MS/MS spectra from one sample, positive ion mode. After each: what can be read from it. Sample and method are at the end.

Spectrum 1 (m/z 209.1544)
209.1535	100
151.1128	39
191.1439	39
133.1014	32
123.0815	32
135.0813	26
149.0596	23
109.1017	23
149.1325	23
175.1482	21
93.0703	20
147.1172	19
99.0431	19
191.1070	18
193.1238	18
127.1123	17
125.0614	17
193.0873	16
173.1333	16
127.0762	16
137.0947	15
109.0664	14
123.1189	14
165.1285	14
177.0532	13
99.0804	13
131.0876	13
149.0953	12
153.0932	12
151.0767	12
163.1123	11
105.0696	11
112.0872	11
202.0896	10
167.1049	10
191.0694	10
The ion is C13H21O2+. (p = 1.00). Eluted at 3.3 min.
Peak formulas, by exact mass: 93.0703: C7H9+; 99.0431: C5H7O2+; 99.0804: C6H11O+; 105.0696: C8H9+; 109.1017: C8H13+; 127.0762: C7H11O2+; 127.1123: C8H15O+; 133.1014: C10H13+; 135.0813: C9H11O+; 147.1172: C11H15+; 149.0953: C10H13O+; 149.1325: C11H17+; 151.1128: C10H15O+; 163.1123: C11H15O+; 165.1285: C11H17O+; 173.1333: C13H17+; 191.1439: C13H19O+; 209.1535: C13H21O2+ (precursor)

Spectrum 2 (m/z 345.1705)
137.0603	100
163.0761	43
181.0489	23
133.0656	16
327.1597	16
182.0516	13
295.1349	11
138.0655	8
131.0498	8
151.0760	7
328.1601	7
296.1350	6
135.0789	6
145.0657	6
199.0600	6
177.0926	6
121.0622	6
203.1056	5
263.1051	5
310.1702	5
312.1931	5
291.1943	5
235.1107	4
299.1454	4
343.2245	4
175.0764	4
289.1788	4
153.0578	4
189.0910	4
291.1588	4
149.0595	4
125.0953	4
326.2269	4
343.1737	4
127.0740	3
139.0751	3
The ion is C20H25O5+. Likely class: Dibenzylbutane lignans. (p = 1.00). Eluted at 3.3 min.
Peak formulas, by exact mass: 131.0498: C9H7O+; 133.0656: C9H9O+; 137.0603: C8H9O2+; 145.0657: C10H9O+; 151.0760: C9H11O2+; 163.0761: C10H11O2+; 175.0764: C11H11O2+; 181.0489: C9H9O4+; 199.0600: C9H11O5+; 203.1056: C13H15O2+; 235.1107: C17H15O+; 263.1051: C18H15O2+; 327.1597: C20H23O4+

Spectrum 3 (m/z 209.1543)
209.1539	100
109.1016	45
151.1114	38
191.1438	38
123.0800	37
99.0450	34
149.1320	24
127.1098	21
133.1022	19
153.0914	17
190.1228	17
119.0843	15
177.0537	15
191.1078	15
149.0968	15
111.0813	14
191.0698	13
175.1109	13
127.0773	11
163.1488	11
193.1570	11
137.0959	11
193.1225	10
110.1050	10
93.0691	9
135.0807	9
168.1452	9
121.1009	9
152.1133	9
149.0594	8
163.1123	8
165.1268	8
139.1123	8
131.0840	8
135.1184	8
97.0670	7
The ion is C13H21O2+. (p = 1.00). Eluted at 3.3 min.
Peak formulas, by exact mass: 93.0691: C7H9+; 99.0450: C5H7O2+; 109.1016: C8H13+; 111.0813: C7H11O+; 121.1009: C9H13+; 123.0800: C8H11O+; 133.1022: C10H13+; 135.0807: C9H11O+; 137.0959: C9H13O+; 139.1123: C9H15O+; 149.0968: C10H13O+; 149.1320: C11H17+; 151.1114: C10H15O+; 153.0914: C9H13O2+; 163.1123: C11H15O+; 163.1488: C12H19+; 165.1268: C11H17O+; 175.1109: C12H15O+; 191.1438: C13H19O+; 193.1225: C12H17O2+; 209.1539: C13H21O2+ (precursor)

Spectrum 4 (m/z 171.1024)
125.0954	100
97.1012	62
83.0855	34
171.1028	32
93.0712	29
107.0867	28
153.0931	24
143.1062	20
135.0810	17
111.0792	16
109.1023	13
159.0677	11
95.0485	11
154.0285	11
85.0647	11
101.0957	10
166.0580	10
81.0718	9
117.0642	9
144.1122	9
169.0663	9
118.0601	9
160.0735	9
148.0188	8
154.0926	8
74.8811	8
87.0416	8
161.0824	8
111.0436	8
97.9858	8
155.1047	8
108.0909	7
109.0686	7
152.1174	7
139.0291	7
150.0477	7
The ion is C9H15O3+. (p = 1.00). Eluted at 3.3 min.
Peak formulas, by exact mass: 83.0855: C6H11+; 85.0647: C5H9O+; 95.0485: C6H7O+; 97.1012: C7H13+; 101.0957: C6H13O+; 111.0436: C6H7O2+; 125.0954: C8H13O+; 135.0810: C9H11O+; 143.1062: C8H15O2+; 171.1028: C9H15O3+ (precursor)

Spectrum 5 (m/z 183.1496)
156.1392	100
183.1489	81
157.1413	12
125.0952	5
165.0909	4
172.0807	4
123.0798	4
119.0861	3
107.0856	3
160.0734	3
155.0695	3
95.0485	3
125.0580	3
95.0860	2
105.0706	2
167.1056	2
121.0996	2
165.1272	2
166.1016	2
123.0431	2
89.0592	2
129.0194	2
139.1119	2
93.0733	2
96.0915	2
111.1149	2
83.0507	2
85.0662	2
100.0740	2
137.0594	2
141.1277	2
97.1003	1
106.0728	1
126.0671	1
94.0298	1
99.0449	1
C10H19N2O+; most likely C10H18N2O as [M+H]+. No structure assigned. (p = 0.93). Eluted at 3.3 min.
Peak formulas, by exact mass: 123.0798: C8H11O+; 125.0952: C8H13O+; 156.1392: C9H18NO+; 183.1489: C10H19N2O+ (precursor)

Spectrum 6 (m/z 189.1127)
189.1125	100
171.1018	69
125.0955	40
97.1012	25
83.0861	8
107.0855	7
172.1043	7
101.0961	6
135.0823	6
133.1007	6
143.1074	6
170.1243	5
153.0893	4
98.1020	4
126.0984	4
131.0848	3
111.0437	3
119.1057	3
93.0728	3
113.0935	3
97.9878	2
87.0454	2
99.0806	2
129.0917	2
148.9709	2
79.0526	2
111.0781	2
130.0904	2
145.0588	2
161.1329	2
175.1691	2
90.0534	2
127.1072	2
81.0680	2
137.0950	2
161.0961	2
Formula C9H16O4, ion [M+H]+. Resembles Azelaic acid (O=C(O)CCCCCCCC(=O)O) but not peak for peak; possibly an isomer. Shorthand FA 9:1;O2. Compound class: Lipids and lipid-like molecules > Fatty Acyls. Eluted at 3.3 min.
Peak formulas, by exact mass: 83.0861: C6H11+; 97.1012: C7H13+; 101.0961: C6H13O+; 107.0855: C8H11+; 119.1057: C6H15O2+; 125.0955: C8H13O+; 143.1074: C8H15O2+; 171.1018: C9H15O3+; 189.1125: C9H17O4+ (precursor)

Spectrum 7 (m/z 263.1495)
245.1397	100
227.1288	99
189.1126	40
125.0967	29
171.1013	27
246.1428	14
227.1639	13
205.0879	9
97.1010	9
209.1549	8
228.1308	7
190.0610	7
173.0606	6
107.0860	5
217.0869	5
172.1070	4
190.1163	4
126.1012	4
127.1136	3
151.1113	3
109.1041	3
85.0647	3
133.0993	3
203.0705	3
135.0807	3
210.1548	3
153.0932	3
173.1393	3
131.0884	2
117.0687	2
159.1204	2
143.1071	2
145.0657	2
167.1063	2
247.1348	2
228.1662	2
C12H23O6+; most likely C12H22O6 as [M+H]+. No structure assigned. Likely class: Hydroxy acids and derivatives. (p = 0.97). Eluted at 3.3 min.
Peak formulas, by exact mass: 97.1010: C7H13+; 107.0860: C8H11+; 125.0967: C8H13O+; 171.1013: C9H15O3+; 189.1126: C9H17O4+; 227.1288: C12H19O4+; 245.1397: C12H21O5+

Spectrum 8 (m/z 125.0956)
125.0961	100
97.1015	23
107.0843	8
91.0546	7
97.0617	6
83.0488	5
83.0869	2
The ion is C8H13O+. May be an in-source fragment. (p = 1.00). Eluted at 3.4 min.
Peak formulas, by exact mass: 83.0488: C5H7O+; 91.0546: C7H7+; 97.1015: C7H13+; 125.0961: C8H13O+ (precursor)

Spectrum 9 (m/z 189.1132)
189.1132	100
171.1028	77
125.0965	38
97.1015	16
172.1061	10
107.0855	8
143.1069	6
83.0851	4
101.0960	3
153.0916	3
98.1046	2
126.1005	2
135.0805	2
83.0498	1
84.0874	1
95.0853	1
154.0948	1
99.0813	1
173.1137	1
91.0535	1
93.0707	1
Azelaic acid, C9H16O4, [M+H]+, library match (level 2). SMILES O=C(O)CCCCCCCC(=O)O. (Lipids and lipid-like molecules > Fatty Acyls). Eluted at 3.4 min.
Peak formulas, by exact mass: 83.0498: C5H7O+; 83.0851: C6H11+; 91.0535: C7H7+; 93.0707: C7H9+; 97.1015: C7H13+; 101.0960: C6H13O+; 107.0855: C8H11+; 125.0965: C8H13O+; 135.0805: C9H11O+; 143.1069: C8H15O2+; 153.0916: C9H13O2+; 189.1132: C9H17O4+ (precursor)

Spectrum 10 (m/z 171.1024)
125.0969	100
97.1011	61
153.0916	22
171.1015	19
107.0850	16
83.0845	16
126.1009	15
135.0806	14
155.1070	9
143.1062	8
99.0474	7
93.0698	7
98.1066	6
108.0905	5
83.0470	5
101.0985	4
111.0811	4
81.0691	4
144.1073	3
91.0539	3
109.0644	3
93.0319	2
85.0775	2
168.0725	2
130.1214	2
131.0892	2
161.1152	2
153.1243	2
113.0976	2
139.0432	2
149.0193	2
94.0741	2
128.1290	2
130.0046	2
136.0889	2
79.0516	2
The ion is C9H15O3+. (p = 0.98). Eluted at 3.4 min.
Peak formulas, by exact mass: 83.0845: C6H11+; 93.0698: C7H9+; 97.1011: C7H13+; 107.0850: C8H11+; 125.0969: C8H13O+; 135.0806: C9H11O+; 143.1062: C8H15O2+; 153.0916: C9H13O2+; 171.1015: C9H15O3+ (precursor)

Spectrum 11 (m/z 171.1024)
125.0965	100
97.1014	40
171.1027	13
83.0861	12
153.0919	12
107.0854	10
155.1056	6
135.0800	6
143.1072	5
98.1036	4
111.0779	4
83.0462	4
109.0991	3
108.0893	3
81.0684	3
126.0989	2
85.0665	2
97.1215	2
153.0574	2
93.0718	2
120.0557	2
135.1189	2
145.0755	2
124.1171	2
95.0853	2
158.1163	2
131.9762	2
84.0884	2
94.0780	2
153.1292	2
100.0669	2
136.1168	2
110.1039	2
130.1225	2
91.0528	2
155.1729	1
The ion is C9H15O3+. (p = 0.98). Eluted at 3.4 min.
Peak formulas, by exact mass: 83.0861: C6H11+; 97.1014: C7H13+; 107.0854: C8H11+; 125.0965: C8H13O+; 135.0800: C9H11O+; 143.1072: C8H15O2+; 153.0919: C9H13O2+; 171.1027: C9H15O3+ (precursor)

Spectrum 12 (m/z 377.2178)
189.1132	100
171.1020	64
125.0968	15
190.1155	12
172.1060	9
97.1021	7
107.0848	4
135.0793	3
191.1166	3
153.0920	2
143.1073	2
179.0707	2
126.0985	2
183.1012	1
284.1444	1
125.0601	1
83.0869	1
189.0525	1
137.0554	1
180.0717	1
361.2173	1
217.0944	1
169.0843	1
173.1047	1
The ion is C18H33O8+. Likely class: Fatty Acyls. (p = 1.00). Eluted at 3.4 min.
Peak formulas, by exact mass: 97.1021: C7H13+; 107.0848: C8H11+; 125.0968: C8H13O+; 171.1020: C9H15O3+; 189.1132: C9H17O4+

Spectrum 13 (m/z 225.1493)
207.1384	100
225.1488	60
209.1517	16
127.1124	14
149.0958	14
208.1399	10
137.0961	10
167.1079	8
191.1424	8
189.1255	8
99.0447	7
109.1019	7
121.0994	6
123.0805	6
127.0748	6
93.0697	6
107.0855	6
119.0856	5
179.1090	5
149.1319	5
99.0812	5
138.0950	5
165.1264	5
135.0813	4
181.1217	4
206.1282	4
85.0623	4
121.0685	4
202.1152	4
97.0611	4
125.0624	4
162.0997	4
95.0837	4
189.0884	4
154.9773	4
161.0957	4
The ion is C13H21O3+. (p = 1.00). Eluted at 3.4 min.
Peak formulas, by exact mass: 93.0697: C7H9+; 99.0447: C5H7O2+; 99.0812: C6H11O+; 107.0855: C8H11+; 109.1019: C8H13+; 119.0856: C9H11+; 123.0805: C8H11O+; 127.0748: C7H11O2+; 127.1124: C8H15O+; 135.0813: C9H11O+; 137.0961: C9H13O+; 149.0958: C10H13O+; 149.1319: C11H17+; 165.1264: C11H17O+; 181.1217: C11H17O2+; 207.1384: C13H19O2+; 225.1488: C13H21O3+ (precursor)

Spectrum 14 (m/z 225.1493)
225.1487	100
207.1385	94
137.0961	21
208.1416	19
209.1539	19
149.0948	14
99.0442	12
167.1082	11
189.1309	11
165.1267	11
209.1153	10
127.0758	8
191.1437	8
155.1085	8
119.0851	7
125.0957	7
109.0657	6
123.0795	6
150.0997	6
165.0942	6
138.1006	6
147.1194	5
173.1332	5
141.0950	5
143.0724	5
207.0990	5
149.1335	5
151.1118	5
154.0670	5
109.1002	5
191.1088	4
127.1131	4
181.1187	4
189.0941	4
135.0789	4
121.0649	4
C13H21O3+; most likely C13H20O3 as [M+H]+. No structure assigned. (p = 0.93). Eluted at 3.5 min.
Peak formulas, by exact mass: 99.0442: C5H7O2+; 109.0657: C7H9O+; 109.1002: C8H13+; 119.0851: C9H11+; 123.0795: C8H11O+; 125.0957: C8H13O+; 127.0758: C7H11O2+; 137.0961: C9H13O+; 149.1335: C11H17+; 151.1118: C10H15O+; 165.1267: C11H17O+; 207.1385: C13H19O2+; 225.1487: C13H21O3+ (precursor)

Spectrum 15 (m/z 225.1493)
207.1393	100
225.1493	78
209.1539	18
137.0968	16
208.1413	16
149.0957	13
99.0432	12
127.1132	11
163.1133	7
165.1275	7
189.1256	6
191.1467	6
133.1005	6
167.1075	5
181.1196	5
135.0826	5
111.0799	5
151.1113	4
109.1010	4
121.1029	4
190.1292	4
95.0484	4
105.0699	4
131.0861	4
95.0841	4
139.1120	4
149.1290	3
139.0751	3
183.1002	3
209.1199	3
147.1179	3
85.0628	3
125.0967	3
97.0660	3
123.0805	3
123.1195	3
The ion is C13H21O3+. (p = 1.00). Eluted at 3.5 min.
Peak formulas, by exact mass: 99.0432: C5H7O2+; 109.1010: C8H13+; 111.0799: C7H11O+; 133.1005: C10H13+; 137.0968: C9H13O+; 149.0957: C10H13O+; 151.1113: C10H15O+; 165.1275: C11H17O+; 167.1075: C10H15O2+; 207.1393: C13H19O2+; 225.1493: C13H21O3+ (precursor)

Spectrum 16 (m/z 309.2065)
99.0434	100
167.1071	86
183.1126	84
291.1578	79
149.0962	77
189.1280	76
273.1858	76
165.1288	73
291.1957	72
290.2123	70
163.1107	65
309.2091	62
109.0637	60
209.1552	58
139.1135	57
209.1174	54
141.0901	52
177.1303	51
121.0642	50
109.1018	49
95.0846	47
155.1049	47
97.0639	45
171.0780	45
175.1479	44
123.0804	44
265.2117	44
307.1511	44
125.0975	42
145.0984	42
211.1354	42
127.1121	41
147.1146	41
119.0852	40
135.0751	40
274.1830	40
The ion is C18H29O4+. (p = 0.97). Eluted at 3.6 min.
Peak formulas, by exact mass: 95.0846: C7H11+; 97.0639: C6H9O+; 99.0434: C5H7O2+; 109.0637: C7H9O+; 109.1018: C8H13+; 119.0852: C9H11+; 121.0642: C8H9O+; 123.0804: C8H11O+; 127.1121: C8H15O+; 141.0901: C8H13O2+; 149.0962: C10H13O+; 163.1107: C11H15O+; 167.1071: C10H15O2+; 175.1479: C13H19+; 189.1280: C13H17O+; 209.1174: C12H17O3+; 273.1858: C18H25O2+; 291.1957: C18H27O3+; 309.2091: C18H29O4+ (precursor)

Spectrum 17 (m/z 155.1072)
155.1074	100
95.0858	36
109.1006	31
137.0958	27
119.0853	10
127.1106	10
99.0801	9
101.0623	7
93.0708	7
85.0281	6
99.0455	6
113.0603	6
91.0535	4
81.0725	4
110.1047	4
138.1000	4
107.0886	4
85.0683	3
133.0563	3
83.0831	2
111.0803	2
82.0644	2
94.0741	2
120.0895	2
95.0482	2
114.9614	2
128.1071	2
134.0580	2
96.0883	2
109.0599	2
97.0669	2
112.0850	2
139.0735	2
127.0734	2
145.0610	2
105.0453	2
The ion is C9H15O2+. (p = 1.00). Eluted at 3.8 min.
Peak formulas, by exact mass: 85.0281: C4H5O2+; 91.0535: C7H7+; 93.0708: C7H9+; 95.0482: C6H7O+; 95.0858: C7H11+; 99.0801: C6H11O+; 109.1006: C8H13+; 111.0803: C7H11O+; 113.0603: C6H9O2+; 119.0853: C9H11+; 137.0958: C9H13O+; 155.1074: C9H15O2+ (precursor)

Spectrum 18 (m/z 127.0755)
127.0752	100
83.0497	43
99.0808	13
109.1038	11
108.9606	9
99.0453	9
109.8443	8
The ion is C7H11O2+. (p = 0.97). Eluted at 3.8 min.
Peak formulas, by exact mass: 83.0497: C5H7O+; 99.0808: C6H11O+; 127.0752: C7H11O2+ (precursor)
Candidates for C7H10O2 [M+H]+, with the chance of each: 5-methyl-3-oxohex-4-enal, CC(C)=CC(=O)CC=O (0.08); ethenyl 3-methylbut-2-enoate, C=COC(=O)C=C(C)C (0.07); 1,4-dioxaspiro[4.4]non-8-ene, C1=CC2(CC1)OCCO2 (0.05); other (0.80)

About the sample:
Listed for the study as a whole: Homo sapiens, environmental samples
MS platform: maXis
Preparation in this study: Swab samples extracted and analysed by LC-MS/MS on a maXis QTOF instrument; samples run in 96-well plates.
Material: house wall surface
Dataset: Amazon skin and environmental samples
Keywords: Amazon, skin, environment
Accession: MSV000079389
